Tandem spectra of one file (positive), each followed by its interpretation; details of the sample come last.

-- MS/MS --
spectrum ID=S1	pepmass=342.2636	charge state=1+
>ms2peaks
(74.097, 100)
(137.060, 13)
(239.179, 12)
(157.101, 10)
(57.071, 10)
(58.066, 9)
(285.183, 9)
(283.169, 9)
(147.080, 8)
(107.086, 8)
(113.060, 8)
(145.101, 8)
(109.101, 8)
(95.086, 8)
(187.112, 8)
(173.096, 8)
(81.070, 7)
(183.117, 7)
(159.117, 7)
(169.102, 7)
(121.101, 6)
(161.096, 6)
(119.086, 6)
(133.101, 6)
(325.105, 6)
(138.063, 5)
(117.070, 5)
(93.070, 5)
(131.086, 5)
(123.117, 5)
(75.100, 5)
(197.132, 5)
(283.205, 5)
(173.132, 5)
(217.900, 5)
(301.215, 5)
The ion is C19H36NO4+. Elutes at 291 s.
Peak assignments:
  57.071 = C4H9+
  81.070 = C6H9+
  93.070 = C7H9+
  95.086 = C7H11+
  107.086 = C8H11+
  109.101 = C8H13+
  113.060 = C6H9O2+
  117.070 = C9H9+
  119.086 = C9H11+
  137.060 = C8H9O2+
  161.096 = C11H13O+
  169.102 = C13H13+
  173.096 = C12H13O+
  183.117 = C14H15+
  187.112 = C13H15O+
  239.179 = C18H23+

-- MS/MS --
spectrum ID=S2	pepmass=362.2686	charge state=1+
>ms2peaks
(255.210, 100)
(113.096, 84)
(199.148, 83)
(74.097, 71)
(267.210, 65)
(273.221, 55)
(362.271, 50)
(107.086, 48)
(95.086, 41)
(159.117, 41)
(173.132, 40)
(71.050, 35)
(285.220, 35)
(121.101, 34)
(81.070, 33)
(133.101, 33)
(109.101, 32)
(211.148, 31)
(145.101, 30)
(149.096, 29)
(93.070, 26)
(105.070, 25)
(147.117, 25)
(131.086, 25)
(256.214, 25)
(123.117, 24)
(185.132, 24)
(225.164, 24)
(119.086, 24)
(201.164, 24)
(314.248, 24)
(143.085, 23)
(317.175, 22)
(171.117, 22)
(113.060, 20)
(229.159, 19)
The ion is C22H36NO3+. Elutes at 294 s.
Peak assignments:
  71.050 = C4H7O+
  74.097 = C4H12N+
  81.070 = C6H9+
  93.070 = C7H9+
  95.086 = C7H11+
  105.070 = C8H9+
  107.086 = C8H11+
  109.101 = C8H13+
  113.060 = C6H9O2+
  113.096 = C7H13O+
  119.086 = C9H11+
  143.085 = C11H11+
  185.132 = C14H17+
  199.148 = C15H19+
  201.164 = C15H21+
  229.159 = C16H21O+
  255.210 = C19H27+
  273.221 = C19H29O+ (loss of C3H7NO2)
  314.248 = C21H32NO+ (loss of CH4O2)
  362.271 = C22H36NO3+ precursor

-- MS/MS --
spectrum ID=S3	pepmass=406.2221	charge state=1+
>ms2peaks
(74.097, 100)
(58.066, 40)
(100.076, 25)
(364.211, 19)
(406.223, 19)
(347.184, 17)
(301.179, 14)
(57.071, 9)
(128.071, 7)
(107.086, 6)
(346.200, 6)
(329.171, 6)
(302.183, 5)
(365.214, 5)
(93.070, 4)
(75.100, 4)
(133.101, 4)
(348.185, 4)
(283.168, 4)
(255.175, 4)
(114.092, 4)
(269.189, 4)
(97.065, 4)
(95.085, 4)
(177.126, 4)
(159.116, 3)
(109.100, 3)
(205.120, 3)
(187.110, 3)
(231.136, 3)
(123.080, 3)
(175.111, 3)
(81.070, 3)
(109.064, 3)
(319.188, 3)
The ion is C22H32NO6+. This ion alone may not settle the call. Elutes at 291 s.
Peak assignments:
  57.071 = C4H9+
  58.066 = C3H8N+
  74.097 = C4H12N+
  93.070 = C7H9+
  100.076 = C5H10NO+
  107.086 = C8H11+
  114.092 = C6H12NO+
  128.071 = C6H10NO2+
  255.175 = C18H23O+
  301.179 = C19H25O3+
  406.223 = C22H32NO6+ precursor

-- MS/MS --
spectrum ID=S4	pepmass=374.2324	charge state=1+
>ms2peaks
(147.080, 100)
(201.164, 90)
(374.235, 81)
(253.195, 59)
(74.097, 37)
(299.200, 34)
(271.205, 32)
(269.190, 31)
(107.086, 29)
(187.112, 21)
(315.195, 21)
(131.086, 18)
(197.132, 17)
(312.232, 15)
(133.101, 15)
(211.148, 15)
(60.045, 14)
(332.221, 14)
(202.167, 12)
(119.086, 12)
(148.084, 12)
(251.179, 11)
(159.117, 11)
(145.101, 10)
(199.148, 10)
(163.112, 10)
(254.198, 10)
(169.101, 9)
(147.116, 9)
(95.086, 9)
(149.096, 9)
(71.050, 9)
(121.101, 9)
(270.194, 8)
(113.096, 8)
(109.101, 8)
C22H32NO4+; most likely C22H31NO4 as [M+H]+. No structure assigned. Elutes at 296 s.
Peak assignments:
  60.045 = C2H6NO+
  71.050 = C4H7O+
  74.097 = C4H12N+
  95.086 = C7H11+
  107.086 = C8H11+
  109.101 = C8H13+
  113.096 = C7H13O+
  119.086 = C9H11+
  163.112 = C11H15O+
  169.101 = C13H13+
  187.112 = C13H15O+
  197.132 = C15H17+
  199.148 = C15H19+
  201.164 = C15H21+
  211.148 = C16H19+
  251.179 = C19H23+
  253.195 = C19H25+
  269.190 = C19H25O+
  312.232 = C21H30NO+ (loss of CH2O3)
  315.195 = C20H27O3+ (loss of C2H5NO)
  374.235 = C22H32NO4+ precursor

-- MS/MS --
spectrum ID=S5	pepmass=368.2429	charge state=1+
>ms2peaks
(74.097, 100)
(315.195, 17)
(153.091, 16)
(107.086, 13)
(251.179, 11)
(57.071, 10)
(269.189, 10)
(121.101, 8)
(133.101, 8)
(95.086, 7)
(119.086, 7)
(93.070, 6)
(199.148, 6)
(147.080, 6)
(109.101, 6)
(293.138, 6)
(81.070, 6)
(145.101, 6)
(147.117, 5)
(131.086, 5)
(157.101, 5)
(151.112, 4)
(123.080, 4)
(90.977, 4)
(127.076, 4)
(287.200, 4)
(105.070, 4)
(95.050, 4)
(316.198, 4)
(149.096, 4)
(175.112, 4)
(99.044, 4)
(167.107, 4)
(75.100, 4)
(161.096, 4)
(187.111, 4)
The ion is C20H34NO5+. Elutes at 296 s.
Peak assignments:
  57.071 = C4H9+
  81.070 = C6H9+
  93.070 = C7H9+
  95.050 = C6H7O+
  95.086 = C7H11+
  105.070 = C8H9+
  107.086 = C8H11+
  109.101 = C8H13+
  119.086 = C9H11+
  123.080 = C8H11O+
  127.076 = C7H11O2+
  151.112 = C10H15O+
  153.091 = C9H13O2+
  199.148 = C15H19+
  251.179 = C19H23+
  269.189 = C19H25O+ (loss of CH9NO4)
  315.195 = C20H27O3+ (loss of 2 H2O + NH3)

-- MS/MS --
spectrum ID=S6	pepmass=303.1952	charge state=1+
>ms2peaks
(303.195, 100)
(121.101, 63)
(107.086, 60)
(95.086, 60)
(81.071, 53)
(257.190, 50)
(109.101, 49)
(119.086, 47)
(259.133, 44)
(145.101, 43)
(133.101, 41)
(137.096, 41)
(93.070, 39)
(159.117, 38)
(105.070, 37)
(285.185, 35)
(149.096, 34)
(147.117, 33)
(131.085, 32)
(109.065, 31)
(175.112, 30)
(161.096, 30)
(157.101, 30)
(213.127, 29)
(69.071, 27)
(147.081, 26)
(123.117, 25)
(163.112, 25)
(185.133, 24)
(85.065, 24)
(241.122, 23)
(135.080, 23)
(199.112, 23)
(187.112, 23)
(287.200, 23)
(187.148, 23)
The ion is C19H27O3+. Elutes at 290 s.
Peak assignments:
  69.071 = C5H9+
  81.071 = C6H9+
  85.065 = C5H9O+
  93.070 = C7H9+
  95.086 = C7H11+
  105.070 = C8H9+
  107.086 = C8H11+
  109.065 = C7H9O+
  109.101 = C8H13+
  119.086 = C9H11+
  135.080 = C9H11O+
  137.096 = C9H13O+
  161.096 = C11H13O+
  163.112 = C11H15O+
  175.112 = C12H15O+
  185.133 = C14H17+
  187.112 = C13H15O+
  187.148 = C14H19+
  199.112 = C14H15O+
  213.127 = C15H17O+ (loss of C4H10O2)
  241.122 = C16H17O2+ (loss of C3H10O)
  257.190 = C18H25O+ (loss of CH2O2)
  259.133 = C16H19O3+ (loss of C3H8)
  285.185 = C19H25O2+ (loss of H2O)
  303.195 = C19H27O3+ precursor

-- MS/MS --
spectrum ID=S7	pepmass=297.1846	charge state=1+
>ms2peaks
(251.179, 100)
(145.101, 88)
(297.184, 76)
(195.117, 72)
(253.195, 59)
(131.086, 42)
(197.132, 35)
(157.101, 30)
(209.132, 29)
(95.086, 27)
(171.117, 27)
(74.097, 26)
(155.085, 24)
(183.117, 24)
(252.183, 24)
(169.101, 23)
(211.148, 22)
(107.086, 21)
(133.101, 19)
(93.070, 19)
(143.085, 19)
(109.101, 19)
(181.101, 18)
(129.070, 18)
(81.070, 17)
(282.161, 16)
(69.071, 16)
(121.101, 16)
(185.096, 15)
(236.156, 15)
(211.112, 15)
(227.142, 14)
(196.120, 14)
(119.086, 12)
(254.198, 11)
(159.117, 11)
The ion is C20H25O2+. Elutes at 289 s.
Peak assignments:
  69.071 = C5H9+
  81.070 = C6H9+
  93.070 = C7H9+
  95.086 = C7H11+
  107.086 = C8H11+
  109.101 = C8H13+
  119.086 = C9H11+
  129.070 = C10H9+
  143.085 = C11H11+
  155.085 = C12H11+
  169.101 = C13H13+
  181.101 = C14H13+
  183.117 = C14H15+
  185.096 = C13H13O+
  195.117 = C15H15+
  197.132 = C15H17+
  209.132 = C16H17+ (loss of C4H8O2)
  211.112 = C15H15O+ (loss of C5H10O)
  211.148 = C16H19+ (loss of C4H6O2)
  236.156 = C18H20+•
  251.179 = C19H23+ (loss of CH2O2)
  253.195 = C19H25+ (loss of CO2)
  297.184 = C20H25O2+ precursor

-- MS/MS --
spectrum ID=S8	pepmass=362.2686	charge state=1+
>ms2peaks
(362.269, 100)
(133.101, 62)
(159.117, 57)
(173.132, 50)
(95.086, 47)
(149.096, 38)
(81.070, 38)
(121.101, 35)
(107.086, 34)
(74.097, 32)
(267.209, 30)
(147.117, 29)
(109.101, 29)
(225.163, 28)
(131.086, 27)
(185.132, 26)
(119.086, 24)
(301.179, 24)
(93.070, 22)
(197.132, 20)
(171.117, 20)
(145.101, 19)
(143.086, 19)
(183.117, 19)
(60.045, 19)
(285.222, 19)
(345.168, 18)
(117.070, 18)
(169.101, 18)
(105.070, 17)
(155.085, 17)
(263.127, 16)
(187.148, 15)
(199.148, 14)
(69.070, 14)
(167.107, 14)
The ion is C22H36NO3+. Elutes at 288 s.
Peak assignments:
  60.045 = C2H6NO+
  69.070 = C5H9+
  74.097 = C4H12N+
  81.070 = C6H9+
  93.070 = C7H9+
  95.086 = C7H11+
  105.070 = C8H9+
  107.086 = C8H11+
  109.101 = C8H13+
  117.070 = C9H9+
  119.086 = C9H11+
  143.086 = C11H11+
  155.085 = C12H11+
  167.107 = C10H15O2+
  169.101 = C13H13+
  183.117 = C14H15+
  185.132 = C14H17+
  187.148 = C14H19+
  197.132 = C15H17+
  199.148 = C15H19+
  285.222 = C20H29O+ (loss of C2H7NO2)
  362.269 = C22H36NO3+ precursor

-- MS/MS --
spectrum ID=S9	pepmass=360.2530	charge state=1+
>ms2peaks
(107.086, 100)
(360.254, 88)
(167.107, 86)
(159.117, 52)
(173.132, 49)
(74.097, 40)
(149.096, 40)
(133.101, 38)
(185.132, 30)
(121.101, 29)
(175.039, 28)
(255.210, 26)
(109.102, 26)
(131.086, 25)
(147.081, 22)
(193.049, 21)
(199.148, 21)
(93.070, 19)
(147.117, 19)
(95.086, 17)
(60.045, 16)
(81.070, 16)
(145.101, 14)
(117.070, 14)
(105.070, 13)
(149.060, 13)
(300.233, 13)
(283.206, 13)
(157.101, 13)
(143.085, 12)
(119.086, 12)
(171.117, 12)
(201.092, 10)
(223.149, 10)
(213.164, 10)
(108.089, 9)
C22H34NO3+; most likely C22H33NO3 as [M+H]+. No structure assigned. Elutes at 297 s.
Peak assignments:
  60.045 = C2H6NO+
  74.097 = C4H12N+
  81.070 = C6H9+
  93.070 = C7H9+
  95.086 = C7H11+
  105.070 = C8H9+
  107.086 = C8H11+
  109.102 = C8H13+
  117.070 = C9H9+
  119.086 = C9H11+
  143.085 = C11H11+
  149.060 = C9H9O2+
  167.107 = C10H15O2+
  175.039 = C10H7O3+
  185.132 = C14H17+
  199.148 = C15H19+
  201.092 = C13H13O2+
  213.164 = C16H21+
  255.210 = C19H27+
  283.206 = C20H27O+ (loss of C2H7NO2)
  300.233 = C20H30NO+ (loss of C2H4O2)
  360.254 = C22H34NO3+ precursor

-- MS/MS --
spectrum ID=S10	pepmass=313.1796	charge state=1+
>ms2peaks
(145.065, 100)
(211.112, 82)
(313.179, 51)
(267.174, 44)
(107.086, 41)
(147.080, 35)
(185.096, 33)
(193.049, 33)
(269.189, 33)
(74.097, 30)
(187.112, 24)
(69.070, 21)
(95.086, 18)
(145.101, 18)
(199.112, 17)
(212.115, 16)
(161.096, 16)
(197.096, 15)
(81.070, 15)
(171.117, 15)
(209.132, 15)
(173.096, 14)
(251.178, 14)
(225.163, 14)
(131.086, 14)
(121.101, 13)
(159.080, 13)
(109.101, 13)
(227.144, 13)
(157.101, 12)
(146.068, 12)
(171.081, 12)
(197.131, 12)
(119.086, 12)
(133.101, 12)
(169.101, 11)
The ion is C20H25O3+. Elutes at 297 s.
Peak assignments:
  69.070 = C5H9+
  81.070 = C6H9+
  95.086 = C7H11+
  107.086 = C8H11+
  109.101 = C8H13+
  119.086 = C9H11+
  145.065 = C10H9O+
  159.080 = C11H11O+
  161.096 = C11H13O+
  169.101 = C13H13+
  171.081 = C12H11O+
  173.096 = C12H13O+
  185.096 = C13H13O+
  187.112 = C13H15O+
  197.096 = C14H13O+
  199.112 = C14H15O+
  209.132 = C16H17+
  211.112 = C15H15O+
  225.163 = C17H21+ (loss of C3H4O3)
  227.144 = C16H19O+ (loss of C4H6O2)
  267.174 = C19H23O+ (loss of CH2O2)
  313.179 = C20H25O3+ precursor

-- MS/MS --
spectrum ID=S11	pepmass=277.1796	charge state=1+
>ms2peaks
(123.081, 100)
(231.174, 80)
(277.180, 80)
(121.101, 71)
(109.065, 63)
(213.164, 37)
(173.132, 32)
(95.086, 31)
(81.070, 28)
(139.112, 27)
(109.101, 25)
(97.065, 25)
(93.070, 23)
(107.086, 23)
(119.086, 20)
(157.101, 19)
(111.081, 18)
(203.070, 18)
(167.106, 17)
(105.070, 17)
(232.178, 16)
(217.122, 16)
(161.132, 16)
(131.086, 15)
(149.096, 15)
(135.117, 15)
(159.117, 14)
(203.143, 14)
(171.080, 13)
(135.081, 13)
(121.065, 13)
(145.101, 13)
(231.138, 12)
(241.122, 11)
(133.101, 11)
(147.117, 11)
The ion is C17H25O3+. Elutes at 289 s.
Peak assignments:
  81.070 = C6H9+
  93.070 = C7H9+
  95.086 = C7H11+
  97.065 = C6H9O+
  105.070 = C8H9+
  107.086 = C8H11+
  109.065 = C7H9O+
  109.101 = C8H13+
  111.081 = C7H11O+
  119.086 = C9H11+
  121.065 = C8H9O+
  123.081 = C8H11O+
  135.081 = C9H11O+
  139.112 = C9H15O+
  161.132 = C12H17+
  167.106 = C10H15O2+
  203.143 = C14H19O+ (loss of C3H6O2)
  213.164 = C16H21+ (loss of CH2O2 + H2O)
  217.122 = C14H17O2+ (loss of C3H8O)
  231.138 = C15H19O2+ (loss of C2H6O)
  231.174 = C16H23O+ (loss of CH2O2)
  277.180 = C17H25O3+ precursor
Structure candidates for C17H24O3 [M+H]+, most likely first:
  0.25 13-Keto-8(14)-Podocarpen-18-oic acid, CC1(C(=O)O)CCCC2(C)C3CCC(=O)C=C3CCC12
  0.75 none of these

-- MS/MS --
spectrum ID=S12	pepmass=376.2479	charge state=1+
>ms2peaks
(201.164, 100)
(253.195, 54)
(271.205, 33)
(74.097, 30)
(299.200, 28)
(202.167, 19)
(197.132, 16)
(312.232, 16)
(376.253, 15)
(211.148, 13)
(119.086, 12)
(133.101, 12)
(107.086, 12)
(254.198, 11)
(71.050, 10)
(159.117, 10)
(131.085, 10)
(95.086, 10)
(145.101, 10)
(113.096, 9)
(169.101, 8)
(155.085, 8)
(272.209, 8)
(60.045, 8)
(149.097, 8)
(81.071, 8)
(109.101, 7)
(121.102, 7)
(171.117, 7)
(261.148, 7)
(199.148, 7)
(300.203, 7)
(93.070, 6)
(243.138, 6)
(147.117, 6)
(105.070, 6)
The ion is C22H34NO4+. Likely class: Prenol lipids. Elutes at 296 s.
Peak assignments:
  60.045 = C2H6NO+
  71.050 = C4H7O+
  74.097 = C4H12N+
  81.071 = C6H9+
  93.070 = C7H9+
  95.086 = C7H11+
  105.070 = C8H9+
  107.086 = C8H11+
  109.101 = C8H13+
  113.096 = C7H13O+
  119.086 = C9H11+
  155.085 = C12H11+
  169.101 = C13H13+
  197.132 = C15H17+
  199.148 = C15H19+
  201.164 = C15H21+
  211.148 = C16H19+
  243.138 = C16H19O2+
  253.195 = C19H25+
  261.148 = C16H21O3+
  312.232 = C21H30NO+ (loss of CH2O2 + H2O)
  376.253 = C22H34NO4+ precursor

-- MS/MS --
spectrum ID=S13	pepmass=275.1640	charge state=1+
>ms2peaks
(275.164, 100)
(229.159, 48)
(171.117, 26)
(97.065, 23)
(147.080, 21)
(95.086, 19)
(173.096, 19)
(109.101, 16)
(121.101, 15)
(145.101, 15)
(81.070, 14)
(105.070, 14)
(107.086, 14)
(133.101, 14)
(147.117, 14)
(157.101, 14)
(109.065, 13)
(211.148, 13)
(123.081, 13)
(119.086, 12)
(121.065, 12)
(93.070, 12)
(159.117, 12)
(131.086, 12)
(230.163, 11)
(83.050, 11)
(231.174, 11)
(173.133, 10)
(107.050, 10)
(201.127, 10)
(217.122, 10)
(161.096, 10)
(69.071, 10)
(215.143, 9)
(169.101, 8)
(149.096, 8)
C17H23O3+; most likely C17H22O3 as [M+H]+. No structure assigned. Elutes at 296 s.
Peak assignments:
  69.071 = C5H9+
  81.070 = C6H9+
  83.050 = C5H7O+
  93.070 = C7H9+
  95.086 = C7H11+
  97.065 = C6H9O+
  105.070 = C8H9+
  107.050 = C7H7O+
  107.086 = C8H11+
  109.065 = C7H9O+
  109.101 = C8H13+
  119.086 = C9H11+
  121.065 = C8H9O+
  123.081 = C8H11O+
  161.096 = C11H13O+
  169.101 = C13H13+
  173.096 = C12H13O+
  201.127 = C14H17O+ (loss of C3H6O2)
  211.148 = C16H19+ (loss of CH2O2 + H2O)
  215.143 = C15H19O+ (loss of C2H4O2)
  217.122 = C14H17O2+ (loss of C3H6O)
  229.159 = C16H21O+ (loss of CH2O2)
  231.174 = C16H23O+ (loss of CO2)
  275.164 = C17H23O3+ precursor
Structure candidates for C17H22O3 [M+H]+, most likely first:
  0.09 CC12CCCC3(OC1=O)C2CC=C1CC(=O)CCC13C
  0.07 CC1(C(=O)O)CCCC2(C)C3=CC(=O)CCC3=CCC12
  0.06 CC12CCC(=O)C=C1CCC1C2=CCCC1(C)C(=O)O
  0.05 CC1C(=O)CCC2(C)C1=CCC1(C(=O)O)CCCC=C21
  0.73 none of these

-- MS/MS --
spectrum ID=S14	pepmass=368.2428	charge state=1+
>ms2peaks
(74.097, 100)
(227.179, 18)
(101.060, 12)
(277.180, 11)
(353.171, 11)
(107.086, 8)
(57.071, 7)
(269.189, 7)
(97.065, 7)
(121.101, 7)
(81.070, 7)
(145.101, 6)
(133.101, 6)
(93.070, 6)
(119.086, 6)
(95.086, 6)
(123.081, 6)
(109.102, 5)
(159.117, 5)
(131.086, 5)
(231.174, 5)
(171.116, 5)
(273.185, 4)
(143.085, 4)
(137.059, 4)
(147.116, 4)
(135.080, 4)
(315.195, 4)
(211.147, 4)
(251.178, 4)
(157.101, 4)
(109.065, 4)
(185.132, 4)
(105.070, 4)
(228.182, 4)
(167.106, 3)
The ion is C20H34NO5+. Elutes at 290 s.
Peak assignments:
  57.071 = C4H9+
  81.070 = C6H9+
  93.070 = C7H9+
  95.086 = C7H11+
  97.065 = C6H9O+
  101.060 = C5H9O2+
  107.086 = C8H11+
  109.102 = C8H13+
  119.086 = C9H11+
  123.081 = C8H11O+
  135.080 = C9H11O+
  137.059 = C8H9O2+
  143.085 = C11H11+
  227.179 = C17H23+
  231.174 = C16H23O+
  273.185 = C18H25O2+ (loss of C2H9NO3)
  277.180 = C17H25O3+ (loss of C3H9NO2)
  315.195 = C20H27O3+ (loss of 2 H2O + NH3)

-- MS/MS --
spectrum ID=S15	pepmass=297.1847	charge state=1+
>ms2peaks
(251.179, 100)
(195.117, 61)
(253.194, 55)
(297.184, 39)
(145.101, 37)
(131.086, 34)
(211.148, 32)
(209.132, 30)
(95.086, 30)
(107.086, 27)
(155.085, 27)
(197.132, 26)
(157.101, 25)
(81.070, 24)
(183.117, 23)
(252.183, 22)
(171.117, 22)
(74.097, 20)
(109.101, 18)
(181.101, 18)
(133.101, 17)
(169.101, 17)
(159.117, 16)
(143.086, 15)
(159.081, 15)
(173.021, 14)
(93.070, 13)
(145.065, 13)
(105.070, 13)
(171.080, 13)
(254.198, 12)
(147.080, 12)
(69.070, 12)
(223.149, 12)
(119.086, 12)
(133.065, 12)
The ion is C20H25O2+. Elutes at 294 s.
Peak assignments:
  69.070 = C5H9+
  81.070 = C6H9+
  93.070 = C7H9+
  95.086 = C7H11+
  105.070 = C8H9+
  107.086 = C8H11+
  109.101 = C8H13+
  119.086 = C9H11+
  133.065 = C9H9O+
  143.086 = C11H11+
  145.065 = C10H9O+
  155.085 = C12H11+
  159.081 = C11H11O+
  169.101 = C13H13+
  171.080 = C12H11O+
  181.101 = C14H13+
  183.117 = C14H15+
  195.117 = C15H15+
  197.132 = C15H17+
  209.132 = C16H17+ (loss of C4H8O2)
  211.148 = C16H19+ (loss of C4H6O2)
  223.149 = C17H19+ (loss of C3H6O2)
  251.179 = C19H23+ (loss of CH2O2)
  297.184 = C20H25O2+ precursor

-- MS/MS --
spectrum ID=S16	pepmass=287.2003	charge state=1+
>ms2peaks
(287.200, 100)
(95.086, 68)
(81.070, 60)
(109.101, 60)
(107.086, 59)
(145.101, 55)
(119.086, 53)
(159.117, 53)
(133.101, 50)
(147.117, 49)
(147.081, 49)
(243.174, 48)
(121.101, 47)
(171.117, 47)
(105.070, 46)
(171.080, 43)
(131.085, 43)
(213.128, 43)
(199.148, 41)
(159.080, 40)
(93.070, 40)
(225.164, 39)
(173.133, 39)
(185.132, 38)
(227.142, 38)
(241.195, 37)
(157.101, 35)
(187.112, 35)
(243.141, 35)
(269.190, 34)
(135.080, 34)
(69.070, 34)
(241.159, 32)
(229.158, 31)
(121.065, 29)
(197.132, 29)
The ion is C19H27O2+. Elutes at 293 s.
Peak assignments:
  69.070 = C5H9+
  81.070 = C6H9+
  93.070 = C7H9+
  95.086 = C7H11+
  105.070 = C8H9+
  107.086 = C8H11+
  109.101 = C8H13+
  119.086 = C9H11+
  121.065 = C8H9O+
  135.080 = C9H11O+
  159.080 = C11H11O+
  171.080 = C12H11O+
  185.132 = C14H17+
  187.112 = C13H15O+
  197.132 = C15H17+ (loss of C4H10O2)
  199.148 = C15H19+ (loss of C4H8O2)
  213.128 = C15H17O+ (loss of C4H10O)
  225.164 = C17H21+ (loss of C2H6O2)
  241.159 = C17H21O+ (loss of C2H6O)
  241.195 = C18H25+ (loss of CH2O2)
  243.174 = C17H23O+ (loss of C2H4O)
  269.190 = C19H25O+ (loss of H2O)
  287.200 = C19H27O2+ precursor

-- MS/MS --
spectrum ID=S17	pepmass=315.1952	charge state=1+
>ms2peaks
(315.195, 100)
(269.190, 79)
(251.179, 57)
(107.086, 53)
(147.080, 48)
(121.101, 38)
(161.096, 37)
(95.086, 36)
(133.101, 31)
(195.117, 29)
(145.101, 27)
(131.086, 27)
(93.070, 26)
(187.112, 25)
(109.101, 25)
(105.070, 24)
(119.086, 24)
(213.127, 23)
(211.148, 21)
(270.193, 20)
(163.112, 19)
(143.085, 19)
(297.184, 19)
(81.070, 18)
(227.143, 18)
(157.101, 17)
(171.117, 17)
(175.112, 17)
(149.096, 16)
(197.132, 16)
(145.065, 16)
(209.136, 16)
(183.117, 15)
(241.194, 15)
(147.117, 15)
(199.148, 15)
Level 3: related to the [M+H]+ ion of 9-hydroxy-1,4a-dimethyl-7-propan-2-yl-2,3,4,9,10,10a-hexahydrophenanthrene-1-carboxylic acid, CC(C)c1ccc2c(c1)C(O)CC1C(C)(C(=O)O)CCCC21C, with -H2 (-2.0157 Da). That gives C20H26O3 ([M+H]+). Suggests two fewer hydrogens (one more ring or double bond). The link is tentative. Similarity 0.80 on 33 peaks. Elutes at 295 s.
Peak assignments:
  81.070 = C6H9+
  93.070 = C7H9+
  95.086 = C7H11+
  105.070 = C8H9+
  107.086 = C8H11+
  109.101 = C8H13+
  119.086 = C9H11+
  143.085 = C11H11+
  145.065 = C10H9O+
  161.096 = C11H13O+
  163.112 = C11H15O+
  175.112 = C12H15O+
  183.117 = C14H15+
  187.112 = C13H15O+
  195.117 = C15H15+
  197.132 = C15H17+
  211.148 = C16H19+
  213.127 = C15H17O+
  251.179 = C19H23+ (loss of CH2O2 + H2O)
  269.190 = C19H25O+ (loss of CH2O2)
  315.195 = C20H27O3+ precursor

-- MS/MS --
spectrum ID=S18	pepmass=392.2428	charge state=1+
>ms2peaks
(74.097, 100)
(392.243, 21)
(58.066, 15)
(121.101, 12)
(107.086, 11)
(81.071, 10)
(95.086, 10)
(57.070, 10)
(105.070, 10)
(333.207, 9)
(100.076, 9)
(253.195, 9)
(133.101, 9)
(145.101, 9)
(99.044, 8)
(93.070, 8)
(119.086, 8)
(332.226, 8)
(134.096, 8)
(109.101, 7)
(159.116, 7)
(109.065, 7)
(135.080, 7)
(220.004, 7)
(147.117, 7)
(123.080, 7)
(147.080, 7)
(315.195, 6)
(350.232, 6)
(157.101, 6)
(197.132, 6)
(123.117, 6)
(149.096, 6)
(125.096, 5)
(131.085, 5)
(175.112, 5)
The ion is C22H34NO5+. Elutes at 295 s.
Peak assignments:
  57.070 = C4H9+
  58.066 = C3H8N+
  74.097 = C4H12N+
  81.071 = C6H9+
  93.070 = C7H9+
  95.086 = C7H11+
  99.044 = C5H7O2+
  100.076 = C5H10NO+
  105.070 = C8H9+
  107.086 = C8H11+
  109.065 = C7H9O+
  109.101 = C8H13+
  119.086 = C9H11+
  123.080 = C8H11O+
  125.096 = C8H13O+
  134.096 = C9H12N+
  135.080 = C9H11O+
  175.112 = C12H15O+
  253.195 = C19H25+
  315.195 = C20H27O3+ (loss of C2H7NO2)
  333.207 = C20H29O4+ (loss of C2H5NO)
  350.232 = C20H32NO4+ (loss of C2H2O)
  392.243 = C22H34NO5+ precursor

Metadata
Source given for the study: environmental samples
Instrument: Q Exactive HF
Preparation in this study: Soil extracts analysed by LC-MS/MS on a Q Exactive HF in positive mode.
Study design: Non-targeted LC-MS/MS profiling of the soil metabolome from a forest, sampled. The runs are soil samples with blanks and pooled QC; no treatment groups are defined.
Material: forest soil
Method: positive mode LC-MS/MS, Q Exactive HF
Setting: forest
Title: Tuebingen Forest Soil Meta-Metabolome
